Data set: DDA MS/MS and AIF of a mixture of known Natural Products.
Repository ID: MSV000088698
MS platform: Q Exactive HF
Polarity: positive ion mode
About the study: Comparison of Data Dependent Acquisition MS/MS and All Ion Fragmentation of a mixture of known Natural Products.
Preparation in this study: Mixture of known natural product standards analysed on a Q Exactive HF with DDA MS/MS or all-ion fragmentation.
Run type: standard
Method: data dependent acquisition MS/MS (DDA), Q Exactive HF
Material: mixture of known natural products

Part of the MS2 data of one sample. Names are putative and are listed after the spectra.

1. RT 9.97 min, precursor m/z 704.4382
100.0762[999] C5H10NO+|261.1596[475] C15H21N2O2+|289.1544[409] C16H21N2O3+|402.2391[226] C22H32N3O4+|86.0970[113] C5H12N+|156.1382[100] C9H18NO+|219.1715[97] C10H23N2O3+|120.0806[71] C8H10N+|303.3343[44]|233.1646[38]|424.7869[28]|303.2083[28]|123.0548[25]
2. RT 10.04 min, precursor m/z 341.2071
130.0865[999] C6H12NO2+|70.0658[405] C4H8N+|86.0970[301] C5H12N+|184.1333[60] C10H18NO2+ loss of C7H11NO3|91.0578[32]|71.0498[28]
3. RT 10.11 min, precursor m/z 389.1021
255.0651[999] C15H11O4+ loss of C8H6O2|107.0495[336] C7H7O+|389.1019[222] C23H17O6+ (precursor)|227.0703[38]|199.0756[24]
4. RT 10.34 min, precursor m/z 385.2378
385.2375[999] C24H33O4+ (precursor)|107.0858[517] C8H11+|367.2268[480] C24H31O3+ loss of H2O|147.1168[447] C11H15+|161.1326[363] C12H17+|145.1013[353] C11H13+|159.1170[345] C12H15+|349.2170[330] C24H29O2+ loss of 2 H2O|253.1951[327] C19H25+ loss of C5H8O4|81.0705[320] C6H9+|105.0703[316] C8H9+|133.1013[298] C10H13+|121.1015[285] C9H13+|95.0862[251] C7H11+|131.0858[249] C10H11+|205.0850[242]|109.1014[239] C8H13+|93.0704[222] C7H9+|143.0855[220] C11H11+|255.2121[213]|135.1171[194] C10H15+|119.0855[193] C9H11+
5. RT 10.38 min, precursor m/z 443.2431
257.0806[999] C15H13O4+ loss of C11H22O2|187.1478[231] C14H19+|218.1474[200]|443.2378[177]|229.0853[176] C14H13O3+|107.0857[162] C8H11+|151.0393[158] C8H7O3+|105.0702[153] C8H9+|135.1162[134] C10H15+|121.1016[127] C9H13+|215.1792[126] C16H23+|159.1167[115] C12H15+|169.0494[115] C8H9O4+|145.1013[107] C11H13+|159.9973[104]|365.2123[100] C24H29O3+ loss of C2H6O3|211.0765[95] C14H11O2+|95.0856[83] C7H11+|81.0702[80] C6H9+|133.1007[78] C10H13+|239.0697[72] C15H11O3+|303.3197[71]
6. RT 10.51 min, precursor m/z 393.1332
365.1381[999] C22H21O5+ loss of CO|191.0703[187] C11H11O3+|335.0913[131] C20H15O5+ loss of C3H6O|393.1332[125] C23H21O6+ (precursor)|333.1120[93] C21H17O4+ loss of C2H4O2|347.0903[52]|362.1147[52]|349.1069[50] C21H17O5+ loss of C2H4O|347.1286[47] C22H19O4+ loss of CH2O2|350.1149[47]|361.1071[46] C22H17O5+ loss of CH4O|321.1121[38] C20H17O4+ loss of C3H4O2|318.0882[32]|187.0753[27] C12H11O2+|173.0597[25] C11H9O2+|178.0625[25]|378.1093[22]|293.0811[21] C18H13O4+ loss of C5H8O2|307.0969[20] C19H15O4+ loss of C4H6O2
7. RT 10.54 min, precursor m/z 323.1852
151.0754[999] C9H11O2+ loss of C9H16O3|175.1482[956] C13H19+ loss of C5H8O5|245.1535[898] C16H21O2+ loss of C2H6O3|221.1536[779] C14H21O2+ loss of C4H6O3|203.1432[657] C14H19O+ loss of C4H8O4|133.1013[630] C10H13+ loss of C8H14O5|263.1641[609] C16H23O3+ loss of C2H4O2|217.1587[606] C15H21O+ loss of C3H6O4|119.0858[560] C9H11+|95.0496[443] C6H7O+|121.1014[437] C9H13+|161.0963[333] C11H13O+ loss of C7H14O4|109.0652[288] C7H9O+|227.1431[281] C16H19O+ loss of C2H8O4|173.1325[256] C13H17+ loss of C5H10O5|111.0444[251] C6H7O2+|199.1481[245] C15H19+ loss of C3H8O5|95.0859[244] C7H11+|159.1169[229] C12H15+ loss of C6H12O5|189.0912[225] C12H13O2+ loss of C6H14O3|123.1170[198] C9H15+|107.0859[193] C8H11+
8. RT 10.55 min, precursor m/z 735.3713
181.0973[999] C9H13N2O2+|121.0651[908] C8H9O+|153.1024[657] C8H13N2O+|58.0659[307] C3H8N+|84.0814[212] C5H10N+|130.0864[203] C6H12NO2+|93.0703[198] C7H9+|268.1319[166] C15H16N4O+•|114.0554[157] C5H8NO2+|125.1077[131] C7H13N2+|86.0604[94] C4H8NO+|201.1233[84] C9H17N2O3+|68.0502[77] C4H6N+|252.1339[75] C12H18N3O3+|135.0439[64] C8H7O2+|199.1079[59] C9H15N2O3+|240.1364[55]|91.0547[45] C7H7+|466.2324[40]|450.2304[34]|250.1197[33]|70.0658[33]
9. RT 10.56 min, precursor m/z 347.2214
191.1431[999] C13H19O+ loss of C8H12O3|95.0496[240] C6H7O+|173.1326[228] C13H17+ loss of C8H14O4|241.1952[212] C18H25+ loss of C3H6O4|67.0549[211] C5H7+|133.1013[130] C10H13+|175.1482[109] C13H19+ loss of C8H12O4|185.1326[81] C14H17+ loss of C7H14O4|119.0859[72] C9H11+|121.1013[49] C9H13+|107.0861[49] C8H11+|347.2215[47] C21H31O4+ (precursor)|135.1171[43] C10H15+|145.1010[41] C11H13+|97.0653[41] C6H9O+|171.1168[39]|95.0862[37]|69.0706[34]|199.1486[34]|131.0857[33]|250.0693[30]|187.1479[29]
10. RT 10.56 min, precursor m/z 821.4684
201.1274[999] C14H17O+|95.0497[710] C6H7O+|191.1431[658] C13H19O+|113.0964[536] C7H13O+|219.1388[403] C14H19O2+|297.1676[344]|315.1953[344] C20H27O3+|133.1012[331] C10H13+|175.1482[330] C13H19+|95.0860[291] C7H11+|119.0858[260] C9H11+|375.2172[241] C22H31O5+|67.0549[215] C5H7+|173.1328[213] C13H17+|83.0497[181] C5H7O+|269.1902[164] C19H25O+|237.1487[146] C14H21O3+|333.2055[139] C20H29O4+|177.1277[128] C12H17O+|203.1427[119] C14H19O+|135.0807[107] C9H11O+|231.1371[85]
11. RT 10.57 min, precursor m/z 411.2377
259.1693[999] C17H23O2+ loss of C5H12O5|95.0496[357] C6H7O+|113.0601[275] C6H9O2+|97.0652[249] C6H9O+|121.1014[227] C9H13+|67.0549[202] C5H7+|81.0705[177] C6H9+|107.0859[159] C8H11+|277.1796[156] C17H25O3+ loss of C5H10O4|133.1015[153] C10H13+|191.1427[142] C13H19O+|177.1275[141] C12H17O+|123.1171[140] C9H15+|95.0860[127] C7H11+|163.1120[123] C11H15O+|201.1270[110] C14H17O+|219.1385[105] C14H19O2+ loss of C8H16O5|119.0860[97] C9H11+|109.1016[96] C8H13+|173.1322[93] C13H17+|69.0705[91] C5H9+|147.1173[90] C11H15+
12. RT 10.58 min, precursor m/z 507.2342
164.0343[999] C8H6NO3+|136.0394[965] C7H6NO2+|155.1067[742] C9H15O2+|219.0765[499] C11H11N2O3+|109.1015[243] C8H13+|247.0710[170] C12H11N2O4+|182.0448[142] C8H8NO4+|154.0500[83] C7H8NO3+|69.0706[51] C5H9+|67.0549[45] C5H7+|219.0525[28]|146.0241[24]|303.3394[23]|191.0835[21]

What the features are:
1 (704.4382): Ion C40H58N5O6+, likely [M+H]+ of C40H57N5O6; structure open. Class: Polypeptides. Confidence 0.95.
Ranked candidates: C=C(C)C(=O)C(CC(C)C)NC(=O)C(Cc1ccccc1)NC(=O)C(CC(C)C)NC(=O)C(CCc1ccccc1)NC(=O)CN1CCOCC1 as [M+H]+ 46%; CC(C)CC(NC(=O)C(CCc1ccccc1)NC(=O)CN1CCOCC1)C(=O)NC(Cc1ccccc1)C(=O)NC(CC(C)C)C(=O)C(C)(C)O as [M+H-H2O]+ 14%; something else 40%
2 (341.2071): Ion C17H29N2O5+, likely [M+H]+ of C17H28N2O5; structure open. Class: Carboxylic acids and derivatives. Confidence 0.98.
3 (389.1021): Ion C23H17O6+, likely [M+H]+ of C23H16O6; structure open. Class: Isoflavonoids. Confidence 0.99.
4 (385.2378): Ion C24H33O4+, likely [M+H]+ of C24H32O4; structure open.
Ranked candidates: Resibufogenin, CC12CCC(O)CC1CCC1C2CCC2(C)C(c3ccc(=O)oc3)CC3OC312 as [M+H]+ 28%; CC12CCC(O)CC1CCC1C2CCC2(C)C(C34C=CC(=O)OC3O4)CCC12O as [M+H-H2O]+ 6%; CC12CCC(O)CC1CCC1C2CCC2(C)C(O)(c3ccc(=O)oc3)CCC12O as [M+H-H2O]+ 6%; CC1CC2C(CCC3CC(O)CCC32C)C23OC2CC(c2ccc(=O)oc2)C13 as [M+H]+ 4%; something else 56%
5 (443.2431): Cinobufagin, CC(=O)OC1C(c2ccc(=O)oc2)C2(C)CCC3C(CCC4CC(O)CCC43C)C23OC13 or a close isomer (C26H34O6, [M+H]+). Confidence 0.93.
Ranked candidates for C26H34O6 [M+H]+: Cinobufagin, CC(=O)OC1C(c2ccc(=O)oc2)C2(C)CCC3C(CCC4CC(O)CCC43C)C23OC13 46%; CC(=O)OC1CCC2(C)C(CCC3C2CCC2(C)C(c4ccc(=O)oc4)C(O)C4OC342)C1 22%; CC(=O)OC1C(c2ccoc(=O)c2)C2(C)CCC3C(CCC4CC(O)CCC43C)C23OC13 7%; CC(=O)OC1CCC2(C)C(CCC3C2CCC2(C)C(c4ccc(=O)oc4)CC(=O)C32O)C1 7%; CC(=O)OC1CCC2(C)C3CCC4(C)C(c5ccc(=O)oc5)CC5OC54C3CCC2(O)C1 6%; something else 12%
6 (393.1332): Putatively Tephrosin (C23H22O7, [M+H-H2O]+): O(C)c1cc2c(cc1OC)C1(O)C(=O)c3ccc4c(c3OC1CO2)C=CC(C)(C)O4 Could also be [IIN-based: Match] (C=C(C)C1Cc2c(ccc3c2OC2COc4cc(OC)c(OC)cc4C2(O)C3=O)O1).
7 (323.1852): Ion C18H27O5+, likely [M+H]+ of C18H26O5; structure open.
Ranked candidates for C18H26O5 [M+H]+: CC(=O)OC1C=C(C)C2(COC(=O)O2)C2(C)CCCC(C)(C)C12 9%; CC(=O)OC1C(=O)C2C(C)(C)CCCC2(C)C2CC(=O)OC12C (in silico) 8%; something else 83%
8 (735.3713): Ion C38H51N6O9+, likely [M+H]+ of C38H50N6O9; structure open. Class: Peptidomimetics. Confidence 0.94.
9 (347.2214): Ion formula C21H31O4+; adduct and structure open.
10 (821.4684): Ion formula C44H69O14+; adduct and structure open. Class: Prenol lipids.
Ranked candidates for C22H34O7 [2M+H]+: Forskolin, C=CC1(C)CC(=O)C2(O)C(C)(O1)C(OC(C)=O)C(O)C1C(C)(C)CCC(O)C12C 30%; Isoforskolin, C=CC1(C)CC(=O)C2(O)C(C)(O1)C(O)C(OC(C)=O)C1C(C)(C)CCC(O)C12C 19%; C=CC1(C)CC(=O)C2(O1)C(C)(O)C(OC(C)=O)C(O)C1C(C)(C)CCC(O)C12C 5%; something else 46%
11 (411.2377): Ion C22H35O7+, likely [M+H]+ of C22H34O7; structure open. Class: Prenol lipids. Confidence 0.92.
Ranked candidates for C22H34O7 [M+H]+: Forskolin, C=CC1(C)CC(=O)C2(O)C(C)(O1)C(OC(C)=O)C(O)C1C(C)(C)CCC(O)C12C 14%; C=CC1(C)CC(=O)C2(O)C(O1)C(OC(=O)CC)C(O)C1C(C)(C)CCC(O)C12C 11%; Isoforskolin, C=CC1(C)CC(=O)C2(O)C(C)(O1)C(O)C(OC(C)=O)C1C(C)(C)CCC(O)C12C 10%; C=CC1(C)CC(=O)C2(O)C3(C)C(O)CCC(C)(C)C3C(O)C(O)(C(C)=O)C2(C)O1 8%; C=CC1(C)CC(=O)C2(O)C(C)(CC(O)C3C(C)(C)CCC(O)(OC(C)=O)C32C)O1 4%; something else 53%
12 (507.2342): Ion formula C25H35N2O9+; adduct and structure open. Class: Benzene and substituted derivatives. Confidence 1.00.
